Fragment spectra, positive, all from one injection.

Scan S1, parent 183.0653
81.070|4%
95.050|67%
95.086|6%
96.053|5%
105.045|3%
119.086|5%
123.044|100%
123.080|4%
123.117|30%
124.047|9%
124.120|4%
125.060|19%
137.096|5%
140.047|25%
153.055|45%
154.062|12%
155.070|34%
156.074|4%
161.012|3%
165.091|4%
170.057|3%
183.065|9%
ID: C9H11O4+; most likely C9H10O4 as [M+H]+. No structure assigned. Eluted at 2.4 min.
Possible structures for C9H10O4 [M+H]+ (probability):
  0.29 Syringaldehyde, COc1cc(C=O)cc(OC)c1O
  0.03 5-hydroxy-2,4-dimethoxybenzaldehyde, COc1cc(OC)c(C=O)cc1O
  0.03 4-hydroxy-2,5-dimethoxybenzaldehyde, COc1cc(C=O)c(OC)cc1O
  0.65 other
Peaks:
  95.050: C6H7O+
  95.086: C7H11+
  123.044: C7H7O2+
  125.060: C7H9O2+
  140.047: C7H8O3+•
  153.055: C8H9O3+
  154.062: C8H10O3+•
  155.070: C8H11O3+
  183.065: C9H11O4+ precursor

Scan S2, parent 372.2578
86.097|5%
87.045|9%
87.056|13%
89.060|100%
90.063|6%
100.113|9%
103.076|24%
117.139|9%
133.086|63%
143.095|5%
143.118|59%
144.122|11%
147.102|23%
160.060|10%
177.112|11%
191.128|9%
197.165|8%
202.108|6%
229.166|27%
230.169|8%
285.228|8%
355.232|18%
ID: C16H38NO8+; most likely C16H34O8 as [M+NH4]+. No structure assigned. Class: Organooxygen compounds. Eluted at 2.3 min.
Peaks:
  87.045: C4H7O2+
  89.060: C4H9O2+
  103.076: C5H11O2+
  147.102: C7H15O3+
  160.060: C6H10NO4+
  191.128: C9H19O4+
  202.108: C9H16NO4+
  355.232: C16H35O8+

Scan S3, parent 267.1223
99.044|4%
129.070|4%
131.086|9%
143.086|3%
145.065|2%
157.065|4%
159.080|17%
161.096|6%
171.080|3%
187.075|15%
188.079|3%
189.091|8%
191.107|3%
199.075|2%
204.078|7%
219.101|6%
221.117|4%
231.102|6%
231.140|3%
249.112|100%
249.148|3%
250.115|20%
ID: C14H19O5+; most likely C14H18O5 as [M+H]+. No structure assigned. Eluted at 2.3 min.
Peaks:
  129.070: C10H9+
  131.086: C10H11+
  159.080: C11H11O+
  161.096: C11H13O+
  187.075: C12H11O2+
  189.091: C12H13O2+
  219.101: C13H15O3+
  231.102: C14H15O3+
  249.112: C14H17O4+

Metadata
Sample origin: Homo sapiens
Acquired on: Q Exactive
Preparation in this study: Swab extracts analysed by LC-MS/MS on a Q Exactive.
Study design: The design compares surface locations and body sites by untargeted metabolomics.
Material: skin swab
Area: right
Project: MS Human habitat Group 3
